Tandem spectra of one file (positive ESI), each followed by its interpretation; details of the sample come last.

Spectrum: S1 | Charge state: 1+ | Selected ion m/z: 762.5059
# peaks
[120.9655,363]; [164.0078,999] <C2H8NNaO4P+>; [263.2365,58] <C18H31O+>; [439.2226,130]; [457.2344,50];
[599.5035,571]; [600.5081,240]; [621.4859,918]; [622.4893,387]; [623.4927,81];
[719.4632,547] <C39H69NaO8P+ loss of C2H5N>; [720.4683,208]; [721.4738,56]; [762.5060,972] <C41H74NNaO8P+ (precursor)>
//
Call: Likely formula C41H74NO8P ([M+Na]+, ion C41H74NNaO8P+). Likely class: Glycerophospholipids. Confidence 0.95. RT 13.2 min.

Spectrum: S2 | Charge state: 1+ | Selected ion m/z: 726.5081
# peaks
[95.0863,46] <C7H11+>; [109.1003,49] <C8H13+>; [148.9968,95]; [184.0732,67] <C5H15NO4P+>; [263.2389,63];
[276.2692,189] <C19H34N+>; [306.2792,46] <C20H36NO+>; [544.5115,63]; [585.4876,999] <C38H65O4+ loss of C2H8NO4P>; [586.4924,383];
[587.5005,103] <C38H67O4+ loss of C2H6NO4P>; [597.4852,73]; [599.5101,93]; [723.4890,55]
//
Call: Ion formula C40H73NO8P+; adduct and structure open. Likely class: Glycerophospholipids. Confidence 1.00. RT 10.5 min.

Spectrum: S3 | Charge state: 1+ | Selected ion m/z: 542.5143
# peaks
[240.2669,74] <C16H34N+>; [252.2686,323] <C17H34N+>; [253.2712,75]; [258.2420,95] <C15H32NO2+>; [266.2841,373] <C18H36N+>;
[270.2788,269] <C17H36NO+>; [271.2825,74]; [272.2578,90] <C16H34NO2+>; [284.2935,454] <C18H38NO+>; [285.2977,116];
[506.4931,187] <C33H64NO2+ loss of 2 H2O>; [524.5040,999] <C33H66NO3+ loss of H2O>; [525.5076,439]; [526.5078,58]
//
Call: Likely formula C33H67NO4 ([M+H]+, ion C33H68NO4+). Confidence 0.99. RT 11.0 min.

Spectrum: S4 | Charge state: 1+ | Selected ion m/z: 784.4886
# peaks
[167.9796,32]; [184.0722,227] <C5H15NO4P+>; [185.9901,36]; [325.2148,52]; [439.2247,68] <C23H36O6P+>;
[504.2546,53]; [599.5037,30] <C39H67O4+ loss of C6H4NO4P>; [641.5140,81] <C41H69O5+ loss of C4H2NO3P>; [642.5217,88] <C44H68NO2+ loss of CH3O6P>; [781.5634,34];
[784.4890,999] <C45H71NO8P+ (precursor)>
//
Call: The ion is best explained as C45H71NO8P+. RT 11.4 min.

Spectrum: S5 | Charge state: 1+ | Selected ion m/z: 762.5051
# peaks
[120.9663,363]; [145.9992,73] <C4H5NO3P+>; [164.0075,999] <C2H8NNaO4P+>; [263.2370,61] <C18H31O+>; [439.2220,109];
[599.5049,536] <C39H67O4+ loss of C2H7NNaO4P>; [600.5056,201]; [621.4894,604]; [622.4917,385]; [623.4933,77];
[640.4996,55]; [719.4656,413] <C39H69NaO8P+ loss of C2H5N>; [720.4710,194]; [762.5074,859] <C41H74NNaO8P+ (precursor)>
//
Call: Likely formula C41H74NO8P ([M+Na]+, ion C41H74NNaO8P+). Likely class: Glycerophospholipids. Confidence 0.95. RT 12.3 min.

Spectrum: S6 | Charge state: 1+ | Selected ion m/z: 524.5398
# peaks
[256.2629,312] <C16H34NO+>; [257.2637,64]; [268.3002,999] <C18H38N+>; [269.3036,162]; [286.3112,65] <C18H40NO+>;
[287.3159,34]; [506.5293,200] <C34H68NO+ loss of H2O>; [507.5350,101]; [522.5967,882]
//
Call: Likely formula C34H69NO2 ([M+H]+, ion C34H70NO2+). Confidence 0.99. RT 12.4 min.
Possible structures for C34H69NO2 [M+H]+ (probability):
  N-[(2S,3R)-3-hydroxyoctadecan-2-yl]hexadecanamide, CCCCCCCCCCCCCCCC(=O)NC(C)C(O)CCCCCCCCCCCCCCC (0.30)
  other (0.70)

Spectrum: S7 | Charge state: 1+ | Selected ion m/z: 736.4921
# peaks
[120.9667,324]; [164.0080,999] <C2H8NNaO4P+>; [263.2330,73] <C16H32NaO+>; [573.4893,484] <C37H65O4+ loss of C2H7NNaO4P>; [574.4930,257];
[585.4775,60]; [595.4705,714]; [596.4763,319]; [597.4849,129]; [599.5032,89];
[693.4475,486] <C37H67NaO8P+ loss of C2H5N>; [694.4461,212]; [695.4506,82]; [736.4879,801] <C39H72NNaO8P+ (precursor)>
//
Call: Likely formula C39H72NO8P ([M+Na]+, ion C39H72NNaO8P+). Likely class: Glycerophospholipids. Confidence 0.97. RT 10.6 min.

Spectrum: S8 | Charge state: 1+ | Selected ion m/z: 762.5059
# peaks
[120.9661,374]; [145.9971,58] <C2H6NNaO3P+>; [164.0081,999] <C2H8NNaO4P+>; [182.0182,62] <C2H10NNaO5P+>; [263.2386,64];
[439.2232,140]; [599.5055,544] <C39H67O4+ loss of C2H7NNaO4P>; [600.5076,218]; [621.4879,883]; [622.4875,407];
[623.4945,69]; [719.4623,495] <C39H69NaO8P+ loss of C2H5N>; [720.4662,232]; [762.5054,990] <C41H74NNaO8P+ (precursor)>
//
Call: Likely formula C41H74NO8P ([M+Na]+, ion C41H74NNaO8P+). Likely class: Glycerophospholipids. Confidence 0.95. RT 11.2 min.

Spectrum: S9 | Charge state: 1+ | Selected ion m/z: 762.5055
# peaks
[120.9653,360]; [164.0086,999] <C2H8NNaO4P+>; [439.2219,105]; [457.2339,46]; [599.5038,549];
[600.5029,197]; [601.5104,55]; [621.4858,752]; [622.4886,278]; [623.4971,81];
[639.4976,45]; [719.4627,474] <C39H69NaO8P+ loss of C2H5N>; [720.4681,223]; [762.5046,814] <C41H74NNaO8P+ (precursor)>
//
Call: Likely formula C41H74NO8P ([M+Na]+, ion C41H74NNaO8P+). Likely class: Glycerophospholipids. Confidence 0.95. RT 11.7 min.

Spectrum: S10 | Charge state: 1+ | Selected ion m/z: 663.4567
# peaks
[363.1692,22]; [383.1410,59] <C22H24O4P+>; [439.2042,263] <C26H32O4P+>; [440.2066,93]; [495.2665,999] <C30H40O4P+ loss of C12H24>;
[496.2697,275]; [497.2709,30]; [551.3294,732] <C34H48O4P+ loss of C8H16>; [552.3332,281]; [553.3342,56];
[607.3916,530] <C38H56O4P+ loss of C4H8>; [608.3942,205]; [609.3964,40]; [663.4554,226] <C42H64O4P+ (precursor)>
//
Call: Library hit: Tris(2,4-di-tert-butylphenyl)phosphate; C42H63O4P; [M+H]+; CC(C)(C)c1ccc(OP(=O)(Oc2ccc(C(C)(C)C)cc2C(C)(C)C)Oc2ccc(C(C)(C)C)cc2C(C)(C)C)c(C(C)(C)C)c1. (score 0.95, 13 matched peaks). RT 11.8 min.

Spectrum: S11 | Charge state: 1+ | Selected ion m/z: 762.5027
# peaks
[120.9660,415]; [164.0079,999] <C2H8NNaO4P+>; [182.0164,77]; [263.2347,57] <C16H32NaO+>; [439.2220,128];
[599.5024,617]; [600.5061,250]; [601.5148,83]; [621.4858,879]; [622.4894,377];
[639.4931,52]; [719.4620,504] <C39H69NaO8P+ loss of C2H5N>; [720.4666,241]; [762.5057,912] <C41H74NNaO8P+ (precursor)>
//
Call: Likely formula C41H74NO8P ([M+Na]+, ion C41H74NNaO8P+). Likely class: Glycerophospholipids. Confidence 0.95. RT 13.1 min.

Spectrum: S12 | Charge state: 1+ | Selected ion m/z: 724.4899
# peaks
[120.9663,362]; [148.9976,66] <C2H7NaO4P+>; [164.0073,900] <C2H8NNaO4P+>; [182.0180,72] <C2H10NNaO5P+>; [439.2231,97] <C21H37NaO6P+>;
[561.4875,679]; [562.4906,233]; [583.4700,814]; [584.4724,309]; [585.4771,86];
[587.5019,89] <C36H68NaO4+ loss of C2H4NO4P>; [681.4467,540] <C36H67NaO8P+ loss of C2H5N>; [682.4529,202]; [724.4892,999] <C38H72NNaO8P+ (precursor)>
//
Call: Likely formula C38H72NO8P ([M+Na]+, ion C38H72NNaO8P+). Likely class: Glycerophospholipids. Confidence 0.97. RT 13.1 min.

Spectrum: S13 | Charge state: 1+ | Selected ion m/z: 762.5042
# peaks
[120.9661,323]; [164.0080,999] <C2H8NNaO4P+>; [263.2369,59] <C18H31O+>; [439.2204,118] <C21H37NaO6P+>; [599.5037,582];
[600.5077,230]; [621.4838,734] <C39H66NaO4+ loss of C2H8NO4P>; [622.4881,378]; [623.4888,51]; [639.4945,66];
[719.4622,521] <C39H69NaO8P+ loss of C2H5N>; [720.4645,250]; [721.4739,50] <C39H71NaO8P+ loss of C2H3N>; [762.5062,772] <C41H74NNaO8P+ (precursor)>
//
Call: Likely formula C41H74NO8P ([M+Na]+, ion C41H74NNaO8P+). Likely class: Glycerophospholipids. Confidence 0.95. RT 11.7 min.

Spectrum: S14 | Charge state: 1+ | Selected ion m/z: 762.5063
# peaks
[120.9656,363]; [145.9985,63] <C2H6NNaO3P+>; [164.0081,999] <C2H8NNaO4P+>; [182.0182,90] <C2H10NNaO5P+>; [439.2205,105] <C21H37NaO6P+>;
[440.2329,61]; [599.5037,468]; [600.5060,198]; [621.4843,693]; [622.4886,327];
[623.4922,65]; [719.4630,560] <C39H69NaO8P+ loss of C2H5N>; [720.4656,263]; [762.5028,672] <C41H74NNaO8P+ (precursor)>
//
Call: Likely formula C41H74NO8P ([M+Na]+, ion C41H74NNaO8P+). Likely class: Glycerophospholipids. Confidence 0.95. RT 12.2 min.

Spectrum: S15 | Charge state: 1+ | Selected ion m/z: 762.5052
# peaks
[120.9653,349]; [145.9971,47] <C2H6NNaO3P+>; [164.0076,999] <C2H8NNaO4P+>; [182.0180,47] <C2H10NNaO5P+>; [263.2344,62] <C16H32NaO+>;
[439.2222,116]; [599.5042,501] <C39H67O4+ loss of C2H7NNaO4P>; [600.5097,192]; [621.4863,908]; [622.4901,337];
[623.4920,72]; [719.4629,501] <C39H69NaO8P+ loss of C2H5N>; [720.4648,225]; [762.5048,940] <C41H74NNaO8P+ (precursor)>
//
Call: Likely formula C41H74NO8P ([M+Na]+, ion C41H74NNaO8P+). Likely class: Glycerophospholipids. Confidence 0.95. RT 13.1 min.

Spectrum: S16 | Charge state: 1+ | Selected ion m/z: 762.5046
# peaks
[120.9661,331]; [164.0079,999] <C2H8NNaO4P+>; [182.0184,54] <C2H10NNaO5P+>; [439.2211,108]; [457.2399,58];
[599.5056,488] <C39H67O4+ loss of C2H7NNaO4P>; [600.5041,155]; [621.4859,780]; [622.4905,357]; [623.4963,53];
[719.4632,401] <C39H69NaO8P+ loss of C2H5N>; [720.4661,141]; [721.4730,73] <C39H71NaO8P+ loss of C2H3N>; [762.5063,924] <C41H74NNaO8P+ (precursor)>
//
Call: Likely formula C41H74NO8P ([M+Na]+, ion C41H74NNaO8P+). Likely class: Glycerophospholipids. Confidence 0.95. RT 13.0 min.

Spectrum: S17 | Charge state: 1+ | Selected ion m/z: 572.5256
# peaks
[252.2668,152] <C17H34N+>; [264.2685,480] <C18H34N+>; [265.2510,173] <C18H33O+>; [270.2769,86]; [272.2584,89] <C16H34NO2+>;
[282.2786,999] <C18H36NO+>; [283.2826,212]; [300.2899,444] <C18H38NO2+>; [318.3031,79]; [536.5032,215] <C34H66NO3+ loss of 2 H2O>;
[537.5087,71]; [554.5153,612] <C34H68NO4+ loss of H2O>; [555.5178,245]; [572.5274,67] <C34H70NO5+ (precursor)>
//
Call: Likely formula C34H69NO5 ([M+H]+, ion C34H70NO5+). Confidence 0.99. RT 10.7 min.

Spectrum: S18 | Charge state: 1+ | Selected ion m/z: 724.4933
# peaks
[120.9654,487]; [148.9993,272]; [164.0072,999] <C2H8NNaO4P+>; [561.4905,757]; [562.4919,359];
[563.4932,163]; [583.4668,857] <C36H64NaO4+ loss of C2H8NO4P>; [584.4779,354]; [585.4763,117]; [597.4903,124];
[681.4456,616] <C36H67NaO8P+ loss of C2H5N>; [682.4497,229]; [685.4368,281]; [724.4886,962] <C38H72NNaO8P+ (precursor)>
//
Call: Likely formula C38H72NO8P ([M+Na]+, ion C38H72NNaO8P+). Likely class: Glycerophospholipids. Confidence 0.97. RT 12.6 min.

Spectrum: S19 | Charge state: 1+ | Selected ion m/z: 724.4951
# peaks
[120.9667,405]; [148.9994,135]; [164.0083,976] <C2H8NNaO4P+>; [561.4901,558] <C36H65O4+ loss of C2H7NNaO4P>; [562.4896,295];
[583.4682,668] <C36H64NaO4+ loss of C2H8NO4P>; [584.4742,290]; [597.4933,125]; [681.4487,608] <C36H67NaO8P+ loss of C2H5N>; [682.4532,278];
[685.4352,152]; [721.4568,148]; [722.4783,114]; [724.4882,999] <C38H72NNaO8P+ (precursor)>
//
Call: Likely formula C38H72NO8P ([M+Na]+, ion C38H72NNaO8P+). Likely class: Glycerophospholipids. Confidence 0.97. RT 12.7 min.

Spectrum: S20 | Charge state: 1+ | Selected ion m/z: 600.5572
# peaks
[252.2681,103] <C17H34N+>; [264.2690,430] <C18H34N+>; [265.2533,171] <C18H33O+>; [270.2751,58]; [282.2782,999] <C18H36NO+>;
[283.2819,185]; [300.2898,449] <C18H38NO2+>; [301.2946,74]; [564.5358,245] <C36H70NO3+ loss of 2 H2O>; [565.5388,106];
[582.5458,739] <C36H72NO4+ loss of H2O>; [583.5502,263]; [584.5495,51]; [600.5570,67] <C36H74NO5+ (precursor)>
//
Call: Likely formula C36H73NO5 ([M+H]+, ion C36H74NO5+). Confidence 0.98. RT 11.3 min.

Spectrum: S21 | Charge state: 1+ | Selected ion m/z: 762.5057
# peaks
[120.9662,360]; [145.9960,54]; [164.0077,999] <C2H8NNaO4P+>; [439.2226,112]; [599.5020,552];
[600.5065,203]; [621.4859,809]; [622.4897,359]; [623.4910,74]; [639.4973,63];
[719.4633,499] <C39H69NaO8P+ loss of C2H5N>; [720.4663,210]; [721.4734,54] <C39H71NaO8P+ loss of C2H3N>; [762.5048,926] <C41H74NNaO8P+ (precursor)>
//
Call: Ion formula C41H74NNaO8P+; adduct and structure open. Confidence 0.95. RT 10.7 min.

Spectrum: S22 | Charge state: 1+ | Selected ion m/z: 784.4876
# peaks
[167.9809,97]; [184.0732,406] <C5H15NO4P+>; [185.0786,65]; [305.2458,137] <C20H33O2+>; [325.2108,87];
[361.2761,90] <C26H35N+•>; [439.2252,62] <C23H36O6P+>; [504.2446,88]; [505.2560,71]; [599.4990,67] <C39H67O4+ loss of C6H4NO4P>;
[641.5153,277]; [642.5156,134]; [741.4445,56] <C43H66O8P+ loss of C2H5N>; [784.4840,999] <C45H71NO8P+ (precursor)>
//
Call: Formula only (level 4): ion C45H71NO8P+; adduct uncertain. RT 11.2 min.

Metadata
Source given for the study: food metagenome
MS platform: maXis
Method: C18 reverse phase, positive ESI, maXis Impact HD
Material: food
Study: GFOP - Food - Plate1-26;28
Accession: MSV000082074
